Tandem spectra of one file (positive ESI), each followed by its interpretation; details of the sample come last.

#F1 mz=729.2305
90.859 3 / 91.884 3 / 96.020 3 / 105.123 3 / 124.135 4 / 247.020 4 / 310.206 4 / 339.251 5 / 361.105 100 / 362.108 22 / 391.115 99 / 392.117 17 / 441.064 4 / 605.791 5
Unknown. Eluted at 4.7 min.

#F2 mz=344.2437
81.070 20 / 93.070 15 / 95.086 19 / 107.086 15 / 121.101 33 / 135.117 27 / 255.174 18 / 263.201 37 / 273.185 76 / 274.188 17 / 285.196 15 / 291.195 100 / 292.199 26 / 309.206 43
Ion C18H34NO5+, likely [M+NH4]+ of C18H30O5; structure open. Estimated probability 0.99. Eluted at 4.4 min.
Fragment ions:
309.206: C18H29O4+ (loss of H2O + NH3)
291.195: C18H27O3+ (loss of 2 H2O + NH3)
273.185: C18H25O2+ (loss of H9NO3)
263.201: C17H27O2+ (loss of CH7NO3)
255.174: C18H23O+ (loss of H11NO4)
135.117: C10H15+
121.101: C9H13+
107.086: C8H11+
95.086: C7H11+
93.070: C7H9+
81.070: C6H9+

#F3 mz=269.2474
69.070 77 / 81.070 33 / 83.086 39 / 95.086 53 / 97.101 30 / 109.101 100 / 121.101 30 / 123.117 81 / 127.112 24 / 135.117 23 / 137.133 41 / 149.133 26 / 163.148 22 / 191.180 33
Ion C17H33O2+, likely [M+H]+ of C17H32O2; structure open. Estimated probability 0.86. Eluted at 5.7 min.
Fragment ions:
191.180: C14H23+ (loss of C3H10O2)
137.133: C10H17+
135.117: C10H15+
127.112: C8H15O+
123.117: C9H15+
121.101: C9H13+
109.101: C8H13+
97.101: C7H13+
95.086: C7H11+
83.086: C6H11+
81.070: C6H9+
69.070: C5H9+
Chance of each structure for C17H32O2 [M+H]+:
CC(O)CC1C(C)(O)CCC2C(C)(C)CCCC21C: 0.16
none of these: 0.84

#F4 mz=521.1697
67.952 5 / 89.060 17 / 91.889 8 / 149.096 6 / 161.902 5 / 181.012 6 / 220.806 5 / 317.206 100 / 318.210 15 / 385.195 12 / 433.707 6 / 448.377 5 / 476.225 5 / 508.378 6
Unassigned. Eluted at 5.4 min.

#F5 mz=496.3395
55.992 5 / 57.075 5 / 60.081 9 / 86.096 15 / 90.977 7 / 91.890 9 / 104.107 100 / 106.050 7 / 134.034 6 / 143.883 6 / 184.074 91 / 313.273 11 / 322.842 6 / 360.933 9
Lipid: LPC 16:0 (C24H50NO7P, [M+H]+). Eluted at 5.3 min.
Fragment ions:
313.273: C19H37O3+
184.074: C5H15NO4P+
106.050: C3H8NO3+
104.107: C5H14NO+
86.096: C5H12N+
60.081: C3H10N+

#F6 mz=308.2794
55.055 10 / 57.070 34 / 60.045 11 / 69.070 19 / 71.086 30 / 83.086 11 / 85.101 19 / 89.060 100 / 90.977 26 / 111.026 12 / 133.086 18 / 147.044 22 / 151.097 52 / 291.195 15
Ion C16H38NO4+, likely [M+NH4]+ of C16H34O4; structure open. Class: Organooxygen compounds. Estimated probability 0.92. Eluted at 5.5 min.
Fragment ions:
151.097: C6H15O4+
85.101: C6H13+
83.086: C6H11+
71.086: C5H11+
69.070: C5H9+
57.070: C4H9+
55.055: C4H7+
Chance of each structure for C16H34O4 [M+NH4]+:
2-[2-(2-decoxyethoxy)ethoxy]ethanol, CCCCCCCCCCOCCOCCOCCO: 0.49
2-[2-[2-(8-methylnonoxy)ethoxy]ethoxy]ethanol, CC(C)CCCCCCCOCCOCCOCCO: 0.14
2-[2-[2-(3-methylnonoxy)ethoxy]ethoxy]ethanol, CCCCCCC(C)CCOCCOCCOCCO: 0.06
2-[2-[2-(7-methylnonoxy)ethoxy]ethoxy]ethanol, CCC(C)CCCCCCOCCOCCOCCO: 0.04
none of these: 0.27

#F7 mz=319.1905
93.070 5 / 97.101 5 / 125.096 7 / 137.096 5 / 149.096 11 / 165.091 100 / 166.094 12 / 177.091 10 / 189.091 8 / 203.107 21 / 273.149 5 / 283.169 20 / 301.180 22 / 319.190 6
Composition C19H27O4+; not identified further. Estimated probability 1.00. Eluted at 4.3 min.
Fragment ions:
319.190: C19H27O4+ (precursor)
301.180: C19H25O3+ (loss of H2O)
283.169: C19H23O2+ (loss of 2 H2O)
273.149: C17H21O3+ (loss of C2H6O)
203.107: C13H15O2+
189.091: C12H13O2+
177.091: C11H13O2+
165.091: C10H13O2+
149.096: C10H13O+
137.096: C9H13O+
125.096: C8H13O+
97.101: C7H13+
93.070: C7H9+

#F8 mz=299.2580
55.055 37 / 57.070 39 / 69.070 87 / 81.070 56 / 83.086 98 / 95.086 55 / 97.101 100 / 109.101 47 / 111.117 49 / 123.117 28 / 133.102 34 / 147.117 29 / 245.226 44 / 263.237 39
Composition C18H35O3+; not identified further. Estimated probability 1.00. Eluted at 4.6 min.
Fragment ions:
263.237: C18H31O+ (loss of 2 H2O)
245.226: C18H29+ (loss of 3 H2O)
147.117: C11H15+
133.102: C10H13+
123.117: C9H15+
111.117: C8H15+
109.101: C8H13+
97.101: C7H13+
95.086: C7H11+
83.086: C6H11+
81.070: C6H9+
69.070: C5H9+
57.070: C4H9+
55.055: C4H7+

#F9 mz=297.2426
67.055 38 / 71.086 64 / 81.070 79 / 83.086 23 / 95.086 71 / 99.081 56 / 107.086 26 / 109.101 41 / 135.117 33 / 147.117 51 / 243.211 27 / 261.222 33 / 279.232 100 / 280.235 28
Composition C18H33O3+; not identified further. Estimated probability 1.00. Eluted at 4.8 min.
Fragment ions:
279.232: C18H31O2+ (loss of H2O)
261.222: C18H29O+ (loss of 2 H2O)
243.211: C18H27+ (loss of 3 H2O)
147.117: C11H15+
135.117: C10H15+
109.101: C8H13+
107.086: C8H11+
99.081: C6H11O+
95.086: C7H11+
83.086: C6H11+
81.070: C6H9+
71.086: C5H11+
67.055: C5H7+

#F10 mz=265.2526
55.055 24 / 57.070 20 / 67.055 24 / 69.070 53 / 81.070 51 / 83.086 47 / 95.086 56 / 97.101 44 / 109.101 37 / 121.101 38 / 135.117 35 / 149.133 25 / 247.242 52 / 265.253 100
Composition C18H33O+; not identified further. Class: Fatty Acyls. Estimated probability 1.00. Eluted at 5.9 min.
Fragment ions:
265.253: C18H33O+ (precursor)
247.242: C18H31+ (loss of H2O)
149.133: C11H17+
135.117: C10H15+
121.101: C9H13+
109.101: C8H13+
97.101: C7H13+
95.086: C7H11+
83.086: C6H11+
81.070: C6H9+
69.070: C5H9+
67.055: C5H7+
57.070: C4H9+
55.055: C4H7+

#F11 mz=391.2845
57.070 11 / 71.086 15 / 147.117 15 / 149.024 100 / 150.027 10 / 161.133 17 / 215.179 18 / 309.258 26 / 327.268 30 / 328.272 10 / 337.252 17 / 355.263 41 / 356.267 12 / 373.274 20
Composition C24H39O4+; not identified further. Class: Steroids and steroid derivatives. Estimated probability 1.00. Eluted at 4.5 min.
Fragment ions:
373.274: C24H37O3+ (loss of H2O)
355.263: C24H35O2+ (loss of 2 H2O)
337.252: C24H33O+ (loss of 3 H2O)
327.268: C23H35O+ (loss of CH2O2 + H2O)
309.258: C23H33+ (loss of CH6O4)
215.179: C16H23+
161.133: C12H17+
149.024: C8H5O3+
147.117: C11H15+
71.086: C5H11+
57.070: C4H9+

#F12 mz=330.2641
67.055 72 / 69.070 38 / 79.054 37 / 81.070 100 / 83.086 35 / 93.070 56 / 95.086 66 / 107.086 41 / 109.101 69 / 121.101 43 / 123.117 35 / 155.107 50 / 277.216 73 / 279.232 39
Composition C18H36NO4+; not identified further. Estimated probability 1.00. Eluted at 4.8 min.
Fragment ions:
277.216: C18H29O2+ (loss of 2 H2O + NH3)
155.107: C9H15O2+
123.117: C9H15+
121.101: C9H13+
109.101: C8H13+
107.086: C8H11+
95.086: C7H11+
93.070: C7H9+
83.086: C6H11+
81.070: C6H9+
79.054: C6H7+
69.070: C5H9+
67.055: C5H7+

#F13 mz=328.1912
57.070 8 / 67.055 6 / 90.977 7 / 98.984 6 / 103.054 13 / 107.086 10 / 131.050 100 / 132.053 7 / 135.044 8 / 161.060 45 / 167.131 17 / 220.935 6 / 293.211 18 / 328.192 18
Composition C20H26NO3+; not identified further. Estimated probability 1.00. Eluted at 5.2 min.
Fragment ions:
328.192: C20H26NO3+ (precursor)
161.060: C10H9O2+
135.044: C8H7O2+
131.050: C9H7O+
107.086: C8H11+
103.054: C8H7+
67.055: C5H7+
57.070: C4H9+

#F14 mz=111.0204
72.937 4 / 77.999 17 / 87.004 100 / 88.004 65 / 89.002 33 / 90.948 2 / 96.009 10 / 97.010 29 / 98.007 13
Unassigned. Eluted at 5.8 min.

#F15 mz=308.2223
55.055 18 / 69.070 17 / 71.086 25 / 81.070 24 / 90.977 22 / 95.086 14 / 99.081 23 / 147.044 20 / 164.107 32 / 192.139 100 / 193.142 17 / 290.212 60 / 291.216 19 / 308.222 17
Composition C18H30NO3+; not identified further. Estimated probability 0.99. Eluted at 5.2 min.
Fragment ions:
308.222: C18H30NO3+ (precursor)
290.212: C18H28NO2+ (loss of H2O)
192.139: C12H18NO+
164.107: C10H14NO+
147.044: C9H7O2+
99.081: C6H11O+
95.086: C7H11+
81.070: C6H9+
71.086: C5H11+
69.070: C5H9+
55.055: C4H7+

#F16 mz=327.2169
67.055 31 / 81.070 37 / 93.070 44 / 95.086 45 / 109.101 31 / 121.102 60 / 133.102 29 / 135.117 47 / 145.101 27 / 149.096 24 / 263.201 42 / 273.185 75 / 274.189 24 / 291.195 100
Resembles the [M+H-H2O]+ spectrum of FA 18:2;O3 (m/z 311.2217); the precursor differs by +O. That gives C18H31O5+. The scaffold is a hypothesis. Eluted at 4.4 min.
Fragment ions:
291.195: C18H27O3+ (loss of 2 H2O)
273.185: C18H25O2+ (loss of 3 H2O)
149.096: C10H13O+
145.101: C11H13+
135.117: C10H15+
133.102: C10H13+
121.102: C9H13+
109.101: C8H13+
95.086: C7H11+
93.070: C7H9+
81.070: C6H9+
67.055: C5H7+

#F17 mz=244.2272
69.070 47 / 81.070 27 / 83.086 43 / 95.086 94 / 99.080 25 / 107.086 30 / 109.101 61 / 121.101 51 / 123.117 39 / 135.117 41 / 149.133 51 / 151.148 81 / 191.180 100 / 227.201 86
Composition C14H30NO2+; not identified further. Estimated probability 1.00. Eluted at 4.8 min.
Fragment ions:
227.201: C14H27O2+ (loss of NH3)
191.180: C14H23+ (loss of 2 H2O + NH3)
151.148: C11H19+ (loss of C3H11NO2)
149.133: C11H17+ (loss of C3H13NO2)
123.117: C9H15+
121.101: C9H13+
109.101: C8H13+
107.086: C8H11+
99.080: C6H11O+
95.086: C7H11+
83.086: C6H11+
81.070: C6H9+
69.070: C5H9+

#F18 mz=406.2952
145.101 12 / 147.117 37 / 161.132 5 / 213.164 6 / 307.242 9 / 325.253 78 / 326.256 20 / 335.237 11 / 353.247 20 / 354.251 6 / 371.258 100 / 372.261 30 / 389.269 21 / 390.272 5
Composition C24H40NO4+; not identified further. Class: Steroids and steroid derivatives. Estimated probability 1.00. Eluted at 4.8 min.
Fragment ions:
389.269: C24H37O4+ (loss of NH3)
371.258: C24H35O3+ (loss of H2O + NH3)
353.247: C24H33O2+ (loss of 2 H2O + NH3)
335.237: C24H31O+ (loss of H9NO3)
325.253: C23H33O+ (loss of CH7NO3)
307.242: C23H31+ (loss of CH9NO4)
213.164: C16H21+
161.132: C12H17+
147.117: C11H15+
145.101: C11H13+

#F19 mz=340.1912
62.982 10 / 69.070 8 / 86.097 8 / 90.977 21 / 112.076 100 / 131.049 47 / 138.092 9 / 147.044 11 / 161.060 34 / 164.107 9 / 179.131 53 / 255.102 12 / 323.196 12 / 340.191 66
Composition C21H26NO3+; not identified further. Class: Benzodioxoles. Estimated probability 0.99. Eluted at 5.4 min.
Fragment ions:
340.191: C21H26NO3+ (precursor)
255.102: C16H15O3+ (loss of C5H11N)
179.131: C11H17NO+•
164.107: C10H14NO+
161.060: C10H9O2+
147.044: C9H7O2+
138.092: C8H12NO+
131.049: C9H7O+
112.076: C6H10NO+
86.097: C5H12N+
69.070: C5H9+

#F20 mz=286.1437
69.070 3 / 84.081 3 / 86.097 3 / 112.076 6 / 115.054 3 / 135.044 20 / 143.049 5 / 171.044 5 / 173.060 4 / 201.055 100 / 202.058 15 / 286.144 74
[M+H]+, C17H19NO3, O=C(C=CC=Cc1ccc2c(c1)OCO2)N1CCCCC1, Piperine [level 2]. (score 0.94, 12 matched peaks). Eluted at 4.6 min.
Fragment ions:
286.144: C17H20NO3+ (precursor)
201.055: C12H9O3+ (loss of C5H11N)
173.060: C11H9O2+
171.044: C11H7O2+
143.049: C10H7O+
135.044: C8H7O2+
115.054: C9H7+
112.076: C6H10NO+
86.097: C5H12N+
84.081: C5H10N+ tetrahydropyridinium (piperidine type)
69.070: C5H9+

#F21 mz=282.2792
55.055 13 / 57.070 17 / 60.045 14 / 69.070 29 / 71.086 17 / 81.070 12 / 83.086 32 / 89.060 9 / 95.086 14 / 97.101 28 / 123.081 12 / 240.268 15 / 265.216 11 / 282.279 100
Composition C18H36NO+; not identified further. Estimated probability 1.00. Eluted at 4.9 min.
Fragment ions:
282.279: C18H36NO+ (precursor)
240.268: C16H34N+ (loss of C2H2O)
123.081: C8H11O+
97.101: C7H13+
95.086: C7H11+
83.086: C6H11+
81.070: C6H9+
71.086: C5H11+
69.070: C5H9+
60.045: C2H6NO+
57.070: C4H9+
55.055: C4H7+

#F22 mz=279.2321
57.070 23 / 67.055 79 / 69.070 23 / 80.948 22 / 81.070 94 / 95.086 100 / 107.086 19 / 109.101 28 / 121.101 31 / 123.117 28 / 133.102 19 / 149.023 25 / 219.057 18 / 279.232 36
Composition C18H31O2+; not identified further. Class: Fatty Acyls. Estimated probability 1.00. Eluted at 4.5 min.
Fragment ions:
279.232: C18H31O2+ (precursor)
133.102: C10H13+
123.117: C9H15+
121.101: C9H13+
109.101: C8H13+
107.086: C8H11+
95.086: C7H11+
81.070: C6H9+
69.070: C5H9+
67.055: C5H7+
57.070: C4H9+

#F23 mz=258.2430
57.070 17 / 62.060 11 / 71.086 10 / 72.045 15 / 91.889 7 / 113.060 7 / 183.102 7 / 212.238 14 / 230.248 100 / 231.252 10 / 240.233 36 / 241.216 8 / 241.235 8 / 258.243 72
Ion C15H32NO2+, likely [M+H]+ of C15H31NO2; structure open. Estimated probability 0.90. Eluted at 5.5 min.
Fragment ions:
258.243: C15H32NO2+ (precursor)
241.216: C15H29O2+ (loss of NH3)
240.233: C15H30NO+ (loss of H2O)
230.248: C14H32NO+ (loss of CO)
212.238: C14H30N+ (loss of CH2O2)
113.060: C6H9O2+
72.045: C3H6NO+
71.086: C5H11+
62.060: C2H8NO+
57.070: C4H9+
Chance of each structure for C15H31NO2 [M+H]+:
CCCCCCCCCCCCN(C=O)CCO (in silico): 0.20
none of these: 0.80

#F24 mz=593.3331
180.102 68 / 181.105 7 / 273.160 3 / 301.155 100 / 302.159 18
Composition C33H45N4O6+; not identified further. Estimated probability 1.00. Eluted at 5.6 min.
Fragment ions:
301.155: C17H21N2O3+
180.102: C10H14NO2+

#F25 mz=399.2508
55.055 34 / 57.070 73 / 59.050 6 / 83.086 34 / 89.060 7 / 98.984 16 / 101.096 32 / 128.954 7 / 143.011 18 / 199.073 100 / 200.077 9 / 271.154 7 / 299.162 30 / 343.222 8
Tri(butoxyethyl)phosphate, CCCCOCCOP(=O)(OCCOCCCC)OCCOCCCC; C18H39O7P, [M+H]+. No standard was run. Class: Organic phosphoric acids and derivatives. Estimated probability 0.95. Eluted at 5.6 min.
Fragment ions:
299.162: C12H28O6P+
199.073: C6H16O5P+
143.011: C2H8O5P+
101.096: C6H13O+
98.984: H4O4P+
89.060: C4H9O2+
83.086: C6H11+
59.050: C3H7O+
57.070: C4H9+
55.055: C4H7+
Chance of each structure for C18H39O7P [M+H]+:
Tri(butoxyethyl)phosphate, CCCCOCCOP(=O)(OCCOCCCC)OCCOCCCC: 0.95
none of these: 0.05

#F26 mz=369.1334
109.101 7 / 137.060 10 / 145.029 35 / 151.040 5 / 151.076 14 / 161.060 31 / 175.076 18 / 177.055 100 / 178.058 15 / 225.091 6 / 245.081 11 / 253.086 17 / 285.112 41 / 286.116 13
Putatively curcumin (C21H20O6, [M+H]+): COc1cc(C=CC(=O)CC(=O)C=Cc2ccc(O)c(OC)c2)ccc1O The spectrum does not separate it from COc1cc(C=CC(=O)C=C(O)C=Cc2ccc(O)c(OC)c2)ccc1O. Class: Phenylpropanoids and polyketides > Diarylheptanoids. Eluted at 5.4 min.
Fragment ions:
285.112: C17H17O4+ (loss of C4H4O2)
253.086: C16H13O3+
245.081: C14H13O4+
177.055: C10H9O3+
175.076: C11H11O2+
161.060: C10H9O2+
151.076: C9H11O2+
151.040: C8H7O3+
145.029: C9H5O2+
137.060: C8H9O2+

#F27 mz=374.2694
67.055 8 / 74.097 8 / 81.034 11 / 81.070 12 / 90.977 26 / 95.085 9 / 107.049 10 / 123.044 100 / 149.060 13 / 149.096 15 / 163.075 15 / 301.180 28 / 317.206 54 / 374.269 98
Composition C23H36NO3+; not identified further. Class: Phenols. Estimated probability 1.00. Eluted at 5.3 min.
Fragment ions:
374.269: C23H36NO3+ (precursor)
301.180: C19H25O3+ (loss of C4H11N)
163.075: C10H11O2+
149.096: C10H13O+
149.060: C9H9O2+
123.044: C7H7O2+
107.049: C7H7O+
95.085: C7H11+
81.070: C6H9+
81.034: C5H5O+
74.097: C4H12N+
67.055: C5H7+

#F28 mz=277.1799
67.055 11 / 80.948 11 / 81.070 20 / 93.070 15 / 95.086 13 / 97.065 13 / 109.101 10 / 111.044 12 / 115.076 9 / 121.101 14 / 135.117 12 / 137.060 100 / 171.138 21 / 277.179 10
Composition C17H25O3+; not identified further. Estimated probability 1.00. Eluted at 4.4 min.
Fragment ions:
277.179: C17H25O3+ (precursor)
171.138: C10H19O2+
137.060: C8H9O2+
135.117: C10H15+
121.101: C9H13+
115.076: C6H11O2+
111.044: C6H7O2+
109.101: C8H13+
97.065: C6H9O+
95.086: C7H11+
93.070: C7H9+
81.070: C6H9+
67.055: C5H7+

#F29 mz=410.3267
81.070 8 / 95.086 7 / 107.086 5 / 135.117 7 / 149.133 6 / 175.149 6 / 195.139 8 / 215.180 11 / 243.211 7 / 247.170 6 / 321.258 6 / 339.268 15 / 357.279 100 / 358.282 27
Level 2: Deoxycholic acid | C24H40O4 | [M+NH4]+ | CC(CCC(=O)O)C1CCC2C3CCC4CC(O)CCC4(C)C3CC(O)C12C The isomer ChenoDeoxyCholic acid (CC(CCC(=O)O)C1CCC2C3C(O)CC4CC(O)CCC4(C)C3CCC12C) fits about as well. Class: Lipids and lipid-like molecules / Steroids and steroid derivatives. Eluted at 4.9 min.
Fragment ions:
357.279: C24H37O2+ (loss of 2 H2O + NH3)
339.268: C24H35O+ (loss of H9NO3)
321.258: C24H33+ (loss of H11NO4)
215.180: C16H23+
195.139: C12H19O2+
175.149: C13H19+
149.133: C11H17+
135.117: C10H15+
107.086: C8H11+
95.086: C7H11+
81.070: C6H9+

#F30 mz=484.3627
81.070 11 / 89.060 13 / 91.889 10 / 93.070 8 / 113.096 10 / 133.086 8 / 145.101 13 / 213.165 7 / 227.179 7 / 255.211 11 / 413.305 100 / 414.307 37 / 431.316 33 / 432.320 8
Ion C27H50NO6+, likely [M+NH4]+ of C27H46O6; structure open. Estimated probability 0.91. Eluted at 4.5 min.
Fragment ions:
431.316: C27H43O4+ (loss of 2 H2O + NH3)
413.305: C27H41O3+ (loss of H9NO3)
255.211: C19H27+
227.179: C17H23+
213.165: C16H21+
145.101: C11H13+
113.096: C7H13O+
93.070: C7H9+
81.070: C6H9+
Chance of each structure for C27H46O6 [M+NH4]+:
CC(CCC(O)C(C)C(=O)O)C1CCC2C3C(O)CC4CC(O)CCC4(C)C3CC(O)C12C: 0.13
CC(CCCC(C)(O)C(=O)O)C1CCC2C3C(O)CC4CC(O)CCC4(C)C3CC(O)C12C: 0.11
CC(CCC(O)C(C)C(=O)O)C1C(O)CC2C3C(O)CC4CC(O)CCC4(C)C3CCC21C: 0.03
none of these: 0.73

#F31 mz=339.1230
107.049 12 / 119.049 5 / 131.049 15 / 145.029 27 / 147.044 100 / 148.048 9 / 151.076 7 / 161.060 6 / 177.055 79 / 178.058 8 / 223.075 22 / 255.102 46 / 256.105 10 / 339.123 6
Putatively Demethoxycurcumin (C20H18O5, [M+H]+): COc1cc(C=CC(=O)CC(=O)C=Cc2ccc(O)cc2)ccc1O. (Phenylpropanoids and polyketides / Diarylheptanoids). Eluted at 4.6 min.
Fragment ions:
339.123: C20H19O5+ (precursor)
255.102: C16H15O3+ (loss of C4H4O2)
223.075: C15H11O2+
177.055: C10H9O3+ feruloyl acylium
161.060: C10H9O2+
151.076: C9H11O2+
147.044: C9H7O2+ coumaroyl acylium
145.029: C9H5O2+
131.049: C9H7O+
119.049: C8H7O+

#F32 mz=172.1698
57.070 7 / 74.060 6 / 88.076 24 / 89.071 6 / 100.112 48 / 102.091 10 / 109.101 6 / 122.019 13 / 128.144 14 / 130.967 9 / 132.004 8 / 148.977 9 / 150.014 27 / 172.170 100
Ion C10H22NO+, likely [M+H]+ of C10H21NO; structure open. Estimated probability 0.96. Eluted at 4.4 min.
Fragment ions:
172.170: C10H22NO+ (precursor)
128.144: C8H18N+ (loss of C2H4O)
109.101: C8H13+ (loss of C2H9NO)
102.091: C5H12NO+ (loss of C5H10)
100.112: C6H14N+ (loss of C4H8O)
88.076: C4H10NO+ (loss of C6H12)
74.060: C3H8NO+ (loss of C7H14)
57.070: C4H9+
Chance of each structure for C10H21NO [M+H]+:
N,N-Dimethyloctanamide, CCCCCCCC(=O)N(C)C: 0.08
N-pentylpentanamide, CCCCCNC(=O)CCCC: 0.05
Decanamide, CCCCCCCCCC(N)=O: 0.05
none of these: 0.82

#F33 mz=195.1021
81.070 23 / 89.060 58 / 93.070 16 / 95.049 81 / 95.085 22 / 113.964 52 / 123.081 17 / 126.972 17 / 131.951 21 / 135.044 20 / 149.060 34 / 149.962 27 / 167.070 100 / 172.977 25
Ion C11H15O3+, likely [M+H]+ of C11H14O3; structure open. Estimated probability 0.94. Eluted at 4.9 min.
Fragment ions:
167.070: C9H11O3+ (loss of C2H4)
149.060: C9H9O2+ (loss of C2H6O)
135.044: C8H7O2+ (loss of C3H8O)
123.081: C8H11O+ (loss of C3H4O2)
95.085: C7H11+
95.049: C6H7O+
93.070: C7H9+
81.070: C6H9+
Chance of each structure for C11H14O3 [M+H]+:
Ethyl 4-ethoxybenzoate, CCOC(=O)c1ccc(OCC)cc1: 0.46
none of these: 0.54

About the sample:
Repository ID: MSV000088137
